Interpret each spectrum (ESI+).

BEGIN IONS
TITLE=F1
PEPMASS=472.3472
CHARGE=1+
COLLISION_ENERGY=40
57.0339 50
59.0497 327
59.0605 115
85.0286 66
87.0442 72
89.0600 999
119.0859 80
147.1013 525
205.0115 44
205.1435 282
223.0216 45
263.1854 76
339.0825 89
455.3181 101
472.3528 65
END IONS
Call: C22H50NO9+; most likely C22H46O9 as [M+NH4]+. No structure assigned. Confidence 0.96. RT 369 s.

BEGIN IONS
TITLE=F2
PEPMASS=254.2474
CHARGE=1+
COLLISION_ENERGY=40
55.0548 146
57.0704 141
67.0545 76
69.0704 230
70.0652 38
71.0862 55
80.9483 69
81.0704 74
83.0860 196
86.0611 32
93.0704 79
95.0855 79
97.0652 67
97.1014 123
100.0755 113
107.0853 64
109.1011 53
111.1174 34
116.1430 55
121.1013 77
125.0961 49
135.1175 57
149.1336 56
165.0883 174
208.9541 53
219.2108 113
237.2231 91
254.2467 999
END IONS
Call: Peaks explained: 83.0860 C6H11+, 69.0704 C5H9+, 55.0548 C4H7+. Composition C16H32NO+; not identified further. Possibly formed in the source. Confidence 1.00. RT 369 s.

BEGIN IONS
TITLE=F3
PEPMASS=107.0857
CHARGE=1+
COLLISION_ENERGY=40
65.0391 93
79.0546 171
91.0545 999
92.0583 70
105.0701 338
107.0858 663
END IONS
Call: Composition C8H11+; not identified further. Confidence 1.00. RT 369 s.
Candidates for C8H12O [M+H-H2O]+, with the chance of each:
2,5-dimethylcyclohexa-2,4-dien-1-ol, CC1=CC=C(C)C(O)C1, p=0.07
1,5-dimethylcyclohexa-2,4-dien-1-ol, CC1=CC=CC(C)(O)C1, p=0.06
1,4-dimethylcyclohexa-2,4-dien-1-ol, CC1=CCC(C)(O)C=C1, p=0.05
other, p=0.82

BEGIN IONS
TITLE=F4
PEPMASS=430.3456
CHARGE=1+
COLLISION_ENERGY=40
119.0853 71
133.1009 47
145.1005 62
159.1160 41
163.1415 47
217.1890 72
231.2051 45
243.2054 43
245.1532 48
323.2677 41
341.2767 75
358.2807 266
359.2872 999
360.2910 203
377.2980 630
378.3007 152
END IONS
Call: No confident match or formula. RT 369 s.

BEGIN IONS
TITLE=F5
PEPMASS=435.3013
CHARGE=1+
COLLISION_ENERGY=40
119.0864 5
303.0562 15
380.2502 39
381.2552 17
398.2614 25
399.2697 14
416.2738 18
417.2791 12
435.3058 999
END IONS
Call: No confident match or formula. RT 369 s.

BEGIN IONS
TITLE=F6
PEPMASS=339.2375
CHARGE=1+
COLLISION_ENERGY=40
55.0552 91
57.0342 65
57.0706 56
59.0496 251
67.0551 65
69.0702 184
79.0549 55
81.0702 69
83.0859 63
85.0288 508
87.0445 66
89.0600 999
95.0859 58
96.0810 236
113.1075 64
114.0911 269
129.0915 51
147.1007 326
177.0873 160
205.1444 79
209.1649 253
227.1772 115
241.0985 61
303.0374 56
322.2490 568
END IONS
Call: Fragments: 205.1444 C10H21O4+, 89.0600 C4H9O2+, 85.0288 C4H5O2+, 69.0702 C5H9+, 59.0496 C3H7O+, 55.0552 C4H7+. C16H35O7+; most likely C16H34O7 as [M+H]+. No structure assigned. Likely class: Organooxygen compounds. Confidence 0.97. RT 370 s.
Candidates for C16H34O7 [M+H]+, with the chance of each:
CC(O)COC(C)COC(C)COC(C)COCCOCCO, p=0.09
CC(CO)OCC(C)OCC(C)OCC(C)OCCOCCO (in silico), p=0.03
other, p=0.88

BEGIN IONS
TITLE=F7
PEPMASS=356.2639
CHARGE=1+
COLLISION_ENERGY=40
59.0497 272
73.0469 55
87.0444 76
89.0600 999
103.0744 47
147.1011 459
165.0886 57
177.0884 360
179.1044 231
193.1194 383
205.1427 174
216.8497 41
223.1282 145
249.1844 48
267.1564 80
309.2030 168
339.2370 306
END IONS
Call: Fragment formulas: 339.2370 C16H35O7+, 147.1011 C7H15O3+, 89.0600 C4H9O2+, 87.0444 C4H7O2+, 59.0497 C3H7O+. C16H38NO7+; most likely C16H34O7 as [M+NH4]+. No structure assigned. Likely class: Organooxygen compounds. Confidence 0.96. RT 370 s.
Candidates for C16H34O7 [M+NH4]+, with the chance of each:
CC(O)COC(C)COC(C)COC(C)COCCOCCO, p=0.27
CC(CO)OCC(C)OCC(C)OCC(C)OCCOCCO (in silico), p=0.06
OCCCOCCCOCCCOCCCOCCOCCO (in silico), p=0.05
other, p=0.62

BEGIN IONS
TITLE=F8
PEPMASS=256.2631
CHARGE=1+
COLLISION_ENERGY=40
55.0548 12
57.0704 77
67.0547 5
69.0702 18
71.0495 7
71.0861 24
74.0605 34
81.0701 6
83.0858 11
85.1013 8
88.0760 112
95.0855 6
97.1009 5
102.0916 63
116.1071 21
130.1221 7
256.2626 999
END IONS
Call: Palmitamide, C16H33NO, [M+H]+, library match (level 2). SMILES C(CCCC)CCCCCCCCCCC(N)=O Shorthand FA 16:0 amide. Chain isomers are possible. RT 370 s.

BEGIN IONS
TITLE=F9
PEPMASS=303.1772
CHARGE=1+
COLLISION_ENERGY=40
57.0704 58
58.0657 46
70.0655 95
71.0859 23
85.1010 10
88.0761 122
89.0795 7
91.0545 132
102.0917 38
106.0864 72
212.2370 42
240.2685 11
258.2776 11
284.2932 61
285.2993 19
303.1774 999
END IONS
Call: Formula only (level 4): ion C11H23N6O4+; adduct uncertain. RT 370 s.

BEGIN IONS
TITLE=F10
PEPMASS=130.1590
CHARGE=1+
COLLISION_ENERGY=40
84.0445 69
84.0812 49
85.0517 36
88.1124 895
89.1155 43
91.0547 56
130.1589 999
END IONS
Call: Composition C8H20N+; not identified further. Likely class: Organonitrogen compounds. Confidence 1.00. RT 370 s.

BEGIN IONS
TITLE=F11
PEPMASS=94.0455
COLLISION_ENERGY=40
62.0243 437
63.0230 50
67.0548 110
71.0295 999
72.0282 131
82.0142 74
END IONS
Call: Unassigned. RT 370 s.

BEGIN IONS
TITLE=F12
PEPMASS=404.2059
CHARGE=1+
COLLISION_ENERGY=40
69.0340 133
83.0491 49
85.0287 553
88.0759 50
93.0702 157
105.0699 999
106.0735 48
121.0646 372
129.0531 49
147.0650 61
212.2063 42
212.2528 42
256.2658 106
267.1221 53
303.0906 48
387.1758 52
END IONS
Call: C22H30NO6+; most likely C22H26O6 as [M+NH4]+. No structure assigned. Confidence 0.93. RT 371 s.
Candidates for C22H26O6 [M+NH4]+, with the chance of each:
Cc1ccc(C2OC3COC(c4ccc(C)cc4)OC3C(C(O)CO)O2)cc1, p=0.47
Cc1ccc(C2OCC(C(O)C(O)C3COC(c4ccc(C)cc4)O3)O2)cc1, p=0.09
Cc1ccccc1C1OC2COC(c3ccccc3C)OC2C(C(O)CO)O1, p=0.04
Cc1ccc(C2OCC(C3OC(c4ccc(C)cc4)OC3C(O)CO)O2)cc1, p=0.03
other, p=0.37

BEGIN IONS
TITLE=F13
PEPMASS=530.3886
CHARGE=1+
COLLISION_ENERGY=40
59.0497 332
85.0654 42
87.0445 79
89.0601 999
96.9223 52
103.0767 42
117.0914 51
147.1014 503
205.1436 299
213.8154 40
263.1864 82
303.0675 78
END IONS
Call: Main product ions: 205.1436 C10H21O4+, 147.1014 C7H15O3+, 89.0601 C4H9O2+, 59.0497 C3H7O+. C25H56NO10+; most likely C25H52O10 as [M+NH4]+. No structure assigned. Confidence 0.96. RT 371 s.
Candidates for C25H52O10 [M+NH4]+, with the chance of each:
CC(CO)OCC(C)OCC(C)OCC(C)OCC(C)OCC(C)OCC(C)OCCOCCO (in silico), p=0.08
COCC(O)COC(C)COC(C)COC(C)COC(C)COC(C)COC(C)COC(C)CO, p=0.03
other, p=0.89

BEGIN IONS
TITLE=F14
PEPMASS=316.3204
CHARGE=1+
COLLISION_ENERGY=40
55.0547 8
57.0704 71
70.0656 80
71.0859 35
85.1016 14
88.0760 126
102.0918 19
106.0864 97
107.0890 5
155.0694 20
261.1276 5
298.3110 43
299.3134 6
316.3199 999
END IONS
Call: Composition C19H42NO2+; not identified further. Confidence 1.00. RT 371 s.

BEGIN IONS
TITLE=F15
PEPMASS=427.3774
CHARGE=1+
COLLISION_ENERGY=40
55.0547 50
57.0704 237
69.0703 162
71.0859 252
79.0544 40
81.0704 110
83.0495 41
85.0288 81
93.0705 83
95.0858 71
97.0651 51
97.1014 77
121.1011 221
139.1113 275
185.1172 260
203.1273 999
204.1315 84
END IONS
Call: Peaks explained: 203.1273 C10H19O4+, 185.1172 C10H17O3+, 139.1113 C9H15O+, 121.1011 C9H13+, 71.0859 C5H11+, 57.0704 C4H9+. C26H51O4+; most likely C26H50O4 as [M+H]+. No structure assigned. Likely class: Fatty Acyls. Confidence 0.99. RT 371 s.
Candidates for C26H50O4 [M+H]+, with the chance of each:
bis (2ethylhexyl) sebacate, CCCCC(CC)COC(=O)CCCCCCCCC(=O)OCC(CC)CCCC, p=0.11
Dioctyl sebacate, CCCCCCCCOC(=O)CCCCCCCCC(=O)OCCCCCCCC, p=0.08
other, p=0.81

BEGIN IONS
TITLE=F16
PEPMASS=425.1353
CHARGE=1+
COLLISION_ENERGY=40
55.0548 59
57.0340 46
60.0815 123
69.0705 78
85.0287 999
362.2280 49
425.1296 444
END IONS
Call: C22H26KO6+; most likely C22H26O6 as [M+K]+. No structure assigned. Another ion of the same compound would help confirm this. Confidence 0.91. RT 371 s.

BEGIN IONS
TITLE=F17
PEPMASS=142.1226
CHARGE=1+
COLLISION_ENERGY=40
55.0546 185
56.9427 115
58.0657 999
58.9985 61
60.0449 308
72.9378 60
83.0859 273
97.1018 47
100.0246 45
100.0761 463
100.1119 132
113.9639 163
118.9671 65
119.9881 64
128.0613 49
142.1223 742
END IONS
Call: Peaks explained: 100.0761 C5H10NO+, 83.0859 C6H11+, 60.0449 C2H6NO+, 58.0657 C3H8N+. Composition C8H16NO+; not identified further. Confidence 0.99. RT 371 s.
Candidates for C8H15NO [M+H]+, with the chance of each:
4,4,6-trimethyl-2-methylidene-1,3-oxazinane, C=C1NC(C)(C)CC(C)O1, p=0.16
N-hex-5-en-3-ylacetamide, C=CCC(CC)NC(C)=O, p=0.05
N-(2-methylpent-4-en-2-yl)acetamide, C=CCC(C)(C)NC(C)=O, p=0.03
other, p=0.76

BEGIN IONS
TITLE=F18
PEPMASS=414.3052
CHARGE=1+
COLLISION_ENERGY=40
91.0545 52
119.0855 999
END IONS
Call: Composition C19H44NO8+; not identified further. Another ion of the same compound would help confirm this. Confidence 0.91. RT 372 s.

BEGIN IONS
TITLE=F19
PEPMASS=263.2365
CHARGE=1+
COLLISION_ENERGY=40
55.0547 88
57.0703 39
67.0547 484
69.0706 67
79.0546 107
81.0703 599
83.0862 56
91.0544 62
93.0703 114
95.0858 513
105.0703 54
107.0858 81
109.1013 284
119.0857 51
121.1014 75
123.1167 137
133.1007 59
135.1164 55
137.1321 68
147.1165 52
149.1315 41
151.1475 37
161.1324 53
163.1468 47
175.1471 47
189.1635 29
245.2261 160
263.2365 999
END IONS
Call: Composition C18H31O+; not identified further. Likely class: Fatty Acyls. Confidence 1.00. RT 372 s.

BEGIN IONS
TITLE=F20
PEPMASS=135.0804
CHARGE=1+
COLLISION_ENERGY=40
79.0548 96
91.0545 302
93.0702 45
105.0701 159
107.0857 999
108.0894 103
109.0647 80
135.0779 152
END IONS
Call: Composition C9H11O+; not identified further. Likely class: Benzene and substituted derivatives. Confidence 1.00. RT 372 s.

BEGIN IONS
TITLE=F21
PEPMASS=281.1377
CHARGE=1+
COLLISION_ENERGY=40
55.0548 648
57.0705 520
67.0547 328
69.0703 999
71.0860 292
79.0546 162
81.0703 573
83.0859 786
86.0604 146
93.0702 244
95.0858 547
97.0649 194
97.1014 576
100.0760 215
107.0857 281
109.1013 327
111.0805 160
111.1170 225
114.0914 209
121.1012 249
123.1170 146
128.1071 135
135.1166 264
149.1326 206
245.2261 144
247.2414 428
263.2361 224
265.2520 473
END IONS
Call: Assigned ions: 97.1014 C7H13+, 95.0858 C7H11+, 83.0859 C6H11+, 81.0703 C6H9+, 69.0703 C5H9+, 55.0548 C4H7+. Composition C15H21O5+; not identified further. Possibly formed in the source. Confidence 0.99. RT 372 s.

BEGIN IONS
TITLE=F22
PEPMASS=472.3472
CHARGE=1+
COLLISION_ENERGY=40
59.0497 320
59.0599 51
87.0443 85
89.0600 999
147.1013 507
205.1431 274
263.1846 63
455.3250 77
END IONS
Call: C22H50NO9+; most likely C22H46O9 as [M+NH4]+. No structure assigned. Confidence 0.99. RT 372 s.

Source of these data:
Organism: Homo sapiens
Mass spectrometer: Thermo Q Exactive HF-X Orbitrap
Study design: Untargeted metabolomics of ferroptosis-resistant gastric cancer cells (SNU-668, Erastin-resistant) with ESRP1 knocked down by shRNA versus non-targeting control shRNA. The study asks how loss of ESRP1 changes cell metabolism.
Sample: strain: SNU-668 Erastin-resistant; material: gastric cancer cells; method: positive ion mode; genotype: ESRP1 knockdown (shRNA); chromatography: Reversed phase; ACQUITY UPLC HSS T3 (100 x 2.1 mm, 1.8 µm)
Study: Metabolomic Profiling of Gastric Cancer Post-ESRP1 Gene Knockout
